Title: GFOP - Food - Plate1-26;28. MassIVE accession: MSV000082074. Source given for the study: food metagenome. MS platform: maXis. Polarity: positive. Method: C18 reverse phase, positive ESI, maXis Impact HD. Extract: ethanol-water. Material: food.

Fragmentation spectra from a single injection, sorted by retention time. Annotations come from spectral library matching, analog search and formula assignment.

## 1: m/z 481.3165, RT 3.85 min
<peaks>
125.096|32 <C8H13O+>
165.128|80 <C11H17O+>
173.096|26 <C12H13O+>
191.107|22 <C12H15O2+>
283.169|33
301.179|28
319.191|21 <C19H27O4+>
371.222|82
372.224|24
409.274|32 <C27H37O3+ (loss of H8O4)>
427.285|60 <C27H39O4+ (loss of 3 H2O)>
428.288|21
445.295|100 <C27H41O5+ (loss of 2 H2O)>
446.299|33
</peaks>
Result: Composition C27H45O7+; not identified further. Class: Steroids and steroid derivatives. Estimated probability 1.00.

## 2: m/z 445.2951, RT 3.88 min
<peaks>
173.097|25 <C12H13O+>
191.107|22 <C12H15O2+>
249.148|25 <C15H21O3+>
255.173|22 <C18H23O+>
283.170|28 <C19H23O2+>
301.181|66 <C19H25O3+>
313.215|31 <C21H29O2+>
329.213|24
331.226|43 <C21H31O3+>
371.221|100 <C23H31O4+ (loss of C4H10O)>
372.225|26
409.273|37 <C27H37O3+ (loss of 2 H2O)>
427.285|66 <C27H39O4+ (loss of H2O)>
445.295|39 <C27H41O5+ (precursor)>
</peaks>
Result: Composition C27H41O5+; not identified further. Class: Steroids and steroid derivatives. Estimated probability 1.00. Co-elutes with 1, which gives this ion as a fragment: possibly formed in the source.

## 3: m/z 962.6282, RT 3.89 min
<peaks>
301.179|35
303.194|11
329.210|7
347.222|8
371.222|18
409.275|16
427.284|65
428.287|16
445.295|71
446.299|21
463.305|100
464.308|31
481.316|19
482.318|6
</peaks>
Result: Unassigned.

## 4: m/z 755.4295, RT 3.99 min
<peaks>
198.124|11 <C9H16N3O2+>
226.119|49 <C10H16N3O3+>
355.162|77
356.165|16
454.230|50
455.232|12
525.268|25
568.303|8 <C31H42N3O7+>
585.324|100 <C26H45N6O9+>
586.329|35
596.337|8
624.336|34
625.333|9
755.431|19 <C34H59N8O11+ (precursor)>
</peaks>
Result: Likely formula C34H58N8O11 ([M+H]+, ion C34H59N8O11+). Estimated probability 0.91.

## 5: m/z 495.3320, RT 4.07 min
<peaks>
121.102|34 <C9H13+>
139.112|41 <C9H15O+>
145.101|57 <C11H13+>
173.096|33 <C12H13O+>
173.132|32 <C13H17+>
179.143|75 <C12H19O+>
219.138|100 <C14H19O2+>
311.201|56
329.211|75
339.195|35
357.206|97
371.221|57
441.300|34 <C28H41O4+ (loss of 3 H2O)>
459.311|60 <C28H43O5+ (loss of 2 H2O)>
</peaks>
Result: Level 2: C28H46O7 | [M+H]+ | CC(CC(O)C(C)(O)C1CCC2(O)C3=C(CCC12C)C1(C)CC(O)C(O)CC1C(=O)C3)C(C)(C)O

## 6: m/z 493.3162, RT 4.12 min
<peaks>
137.096|48 <C9H13O+>
139.111|25 <C9H15O+>
145.101|38 <C11H13+>
173.096|20 <C12H13O+>
177.127|100 <C12H17O+>
179.143|25 <C12H19O+>
219.138|51 <C14H19O2+>
311.200|32
329.211|37 <C21H29O3+>
357.207|47
439.285|38 <C28H39O4+ (loss of 3 H2O)>
457.295|92 <C28H41O5+ (loss of 2 H2O)>
458.298|34
459.309|28
</peaks>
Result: Level 3: related to the [M+H]+ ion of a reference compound, CC(CC(O)C(C)(O)C1CCC2(O)C3=C(CCC12C)C1(C)CC(O)C(O)CC1C(=O)C3)C(C)(C)O, with -H2 (-2.0157 Da). So [M+H]+ of C28H44O7. Treat the relationship as a lead only.

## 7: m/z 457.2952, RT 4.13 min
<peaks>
173.097|23 <C12H13O+>
173.133|51 <C13H17+>
177.127|30 <C12H17O+>
213.129|33
231.137|29
249.150|39 <C15H21O3+>
293.189|22 <C21H25O+>
301.179|38 <C19H25O3+>
311.201|50 <C21H27O2+>
329.212|100 <C21H29O3+>
330.215|24
347.221|78 <C21H31O4+>
371.223|20 <C23H31O4+ (loss of C5H10O)>
457.296|59 <C28H41O5+ (precursor)>
</peaks>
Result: Composition C28H41O5+; not identified further. Estimated probability 0.99.

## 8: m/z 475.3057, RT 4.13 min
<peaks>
137.096|17 <C9H13O+>
177.128|43 <C12H17O+>
201.125|19
219.139|26 <C14H19O2+>
229.120|16
301.180|100 <C19H25O3+>
302.182|23
311.203|25
329.211|37 <C21H29O3+>
347.221|26 <C21H31O4+>
439.285|14 <C28H39O4+ (loss of 2 H2O)>
457.293|48 <C28H41O5+ (loss of H2O)>
458.299|16
459.310|19
</peaks>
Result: Composition C28H43O6+; not identified further. Class: Steroids and steroid derivatives. Estimated probability 1.00.
Ranked candidates: 24(28)-Dehydromakisterone, C=C(CC(O)C(C)(O)C1CCC2(O)C3=CC(=O)C4CC(O)C(O)CC4(C)C3CCC12C)C(C)(C)O as [M+H-H2O]+ (0.30); C=C1CC(O)C(C)(C2CCC3(O)C4=CC(=O)C5CC(O)C(O)CC5(C)C4CCC23C)OC1(C)C as [M+H]+ (0.06); other (0.64)

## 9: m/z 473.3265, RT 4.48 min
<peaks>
125.096|32 <C8H13O+>
173.132|61 <C13H17+>
213.129|21
215.145|25
249.149|21 <C15H21O3+>
293.192|21
301.181|37 <C19H25O3+>
311.199|52 <C21H27O2+>
329.210|100 <C21H29O3+>
330.214|23
347.222|70 <C21H31O4+>
371.223|52 <C23H31O4+>
455.316|31 <C29H43O4+ (loss of H2O)>
473.324|29 <C29H45O5+ (precursor)>
</peaks>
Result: Composition C29H45O5+; not identified further. Class: Steroids and steroid derivatives. Estimated probability 0.95.

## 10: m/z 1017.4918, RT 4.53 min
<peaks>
141.018|18 <C6H5O4+>
149.133|22 <C11H17+>
189.165|21 <C14H21+>
205.159|18 <C14H21O+>
207.174|28 <C14H23O+>
247.169|48 <C16H23O2+>
435.327|39 <C30H43O2+>
441.301|20 <C28H41O4+>
453.337|89 <C30H45O3+>
454.341|30
481.332|100 <C31H45O4+>
482.336|29
499.343|52 <C31H47O5+>
500.346|19
</peaks>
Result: Composition C49H77O22+; not identified further. Estimated probability 0.93.

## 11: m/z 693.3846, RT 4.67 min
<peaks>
141.018|82 <C6H5O4+>
149.133|60 <C11H17+>
161.132|44 <C12H17+>
173.133|46 <C13H17+>
187.149|47 <C14H19+>
189.164|43 <C14H21+>
201.164|36 <C15H21+>
203.179|44 <C15H23+>
233.154|60 <C15H21O2+>
247.170|100 <C16H23O2+>
435.325|74 <C30H43O2+>
453.336|62 <C30H45O3+>
481.331|94 <C31H45O4+>
482.335|36
</peaks>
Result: Likely formula C37H56O12 ([M+H]+, ion C37H57O12+). Estimated probability 0.94.

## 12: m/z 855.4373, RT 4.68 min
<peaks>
149.132|34 <C11H17+>
189.163|24 <C14H21+>
201.165|20 <C15H21+>
203.179|19 <C15H23+>
205.159|19 <C14H21O+>
233.154|27 <C15H21O2+>
247.169|46 <C16H23O2+>
435.327|66 <C30H43O2+>
436.329|21
453.335|65 <C30H45O3+>
454.340|24
481.331|100 <C31H45O4+>
482.335|35
499.342|33 <C31H47O5+>
</peaks>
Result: Likely formula C43H66O17 ([M+H]+, ion C43H67O17+). Estimated probability 0.96.
Ranked candidates for C43H66O17 [M+H]+: COC(=O)C1(C)CCC2(C(=O)OC3OC(CO)C(O)C(O)C3O)CCC3(C)C(=CCC4C5(C)CCC(OC6OC(C(=O)O)C(O)C(O)C6O)C(C)(CO)C5CCC43C)C2C1 (in silico) (0.11); other (0.89)

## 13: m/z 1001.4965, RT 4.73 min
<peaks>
141.018|13 <C6H5O4+>
145.050|18 <C6H9O4+>
159.029|11 <C6H7O5+>
163.059|19 <C6H11O5+>
177.039|8 <C6H9O6+>
191.179|27 <C14H23+>
205.194|9 <C15H25+>
247.169|18 <C16H23O2+>
321.082|13 <C12H17O10+>
437.341|30 <C30H45O2+>
438.347|9
455.353|8 <C30H47O3+>
483.347|100 <C31H47O4+>
484.350|34
</peaks>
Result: Composition C49H77O21+; not identified further. Estimated probability 0.99.

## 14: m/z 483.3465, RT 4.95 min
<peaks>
147.118|22 <C11H15+>
159.119|27
161.132|30 <C12H17+>
173.132|72 <C13H17+>
175.149|26 <C13H19+>
187.148|100 <C14H19+>
188.154|23
189.164|42 <C14H21+>
191.180|39 <C14H23+>
203.180|41 <C15H23+>
215.179|25 <C16H23+>
233.154|46 <C15H21O2+>
247.167|49
435.328|29
</peaks>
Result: Composition C31H47O4+; not identified further. Class: Prenol lipids. Estimated probability 1.00.

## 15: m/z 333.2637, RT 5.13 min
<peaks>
81.070|63 <C6H9+>
93.070|32 <C7H9+>
95.086|96 <C7H11+>
107.085|31 <C8H11+>
109.101|100 <C8H13+>
121.100|69 <C9H13+>
123.115|30
135.115|51
145.102|28 <C11H13+>
147.116|26 <C11H15+>
149.132|32 <C11H17+>
161.130|19
261.225|60
279.232|79 <C18H31O2+ (loss of 3 H2O)>
</peaks>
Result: Likely formula C18H36O5 ([M+H]+, ion C18H37O5+). Class: Fatty Acyls. Estimated probability 0.94.

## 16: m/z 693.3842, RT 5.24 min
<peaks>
141.017|100 <C6H5O4+>
149.132|51 <C11H17+>
161.132|54 <C12H17+>
173.133|39 <C13H17+>
187.149|48 <C14H19+>
189.163|53 <C14H21+>
201.164|33 <C15H21+>
203.179|38 <C15H23+>
233.154|55 <C15H21O2+>
245.154|43 <C16H21O2+>
247.169|79 <C16H23O2+>
435.326|79 <C30H43O2+>
453.337|79 <C30H45O3+>
481.331|80 <C31H45O4+>
</peaks>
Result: Likely formula C37H56O12 ([M+H]+, ion C37H57O12+). Estimated probability 0.94.

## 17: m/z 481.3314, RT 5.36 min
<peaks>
147.117|22 <C11H15+>
149.132|23 <C11H17+>
159.116|25
161.133|23 <C12H17+>
173.133|67 <C13H17+>
175.149|20 <C13H19+>
187.148|100 <C14H19+>
189.164|21 <C14H21+>
191.179|40 <C14H23+>
203.179|24 <C15H23+>
215.180|25 <C16H23+>
233.153|52 <C15H21O2+>
247.170|43 <C16H23O2+>
435.329|32
</peaks>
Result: Composition C31H45O4+; not identified further. Estimated probability 0.98.

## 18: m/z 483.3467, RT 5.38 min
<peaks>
121.101|14 <C9H13+>
147.117|11 <C11H15+>
149.132|14 <C11H17+>
159.117|11 <C12H15+>
163.148|11 <C12H19+>
173.132|46 <C13H17+>
187.148|100 <C14H19+>
188.152|15
189.162|10
191.180|33 <C14H23+>
203.178|15
215.180|10 <C16H23+>
233.153|31 <C15H21O2+>
247.169|42 <C16H23O2+>
</peaks>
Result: Composition C31H47O4+; not identified further. Class: Prenol lipids. Estimated probability 1.00.

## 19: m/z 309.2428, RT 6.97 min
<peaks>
67.056|21
79.054|29 <C6H7+>
81.070|55 <C6H9+>
91.055|22 <C7H7+>
93.070|49 <C7H9+>
95.086|100 <C7H11+>
105.045|11
105.070|16 <C8H9+>
107.086|33 <C8H11+>
109.101|46 <C8H13+>
119.086|18 <C9H11+>
121.101|29 <C9H13+>
135.117|14 <C10H15+>
149.131|9
</peaks>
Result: Composition C19H33O3+; not identified further. Estimated probability 1.00.
Ranked candidates for C19H34O4 [M+H-H2O]+: Avocadyne Acetate, C#CCCCCCCCCCCCC(O)CC(O)COC(C)=O (0.11); other (0.89)

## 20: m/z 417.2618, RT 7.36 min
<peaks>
149.024|8 <C8H5O3+>
315.230|11
316.231|4
339.233|5 <C23H31O2+ (loss of H7NaO3)>
357.241|8 <C21H34NaO3+ (loss of C2H4O2)>
417.261|100 <C23H38NaO5+ (precursor)>
</peaks>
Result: Composition C23H38NaO5+; not identified further. Estimated probability 0.93.
Ranked candidates for C23H38O5 [M+Na]+: C=C(CC(=O)C(C)CCCC1(CO)OC1CCC(C)=CCOC(C)=O)C(C)C (0.10); C=C(CC(O)C(C)=CCCC1(C)OC1CCC(C)=CCOC(C)=O)C(C)(C)O (in silico) (0.05); other (0.85)
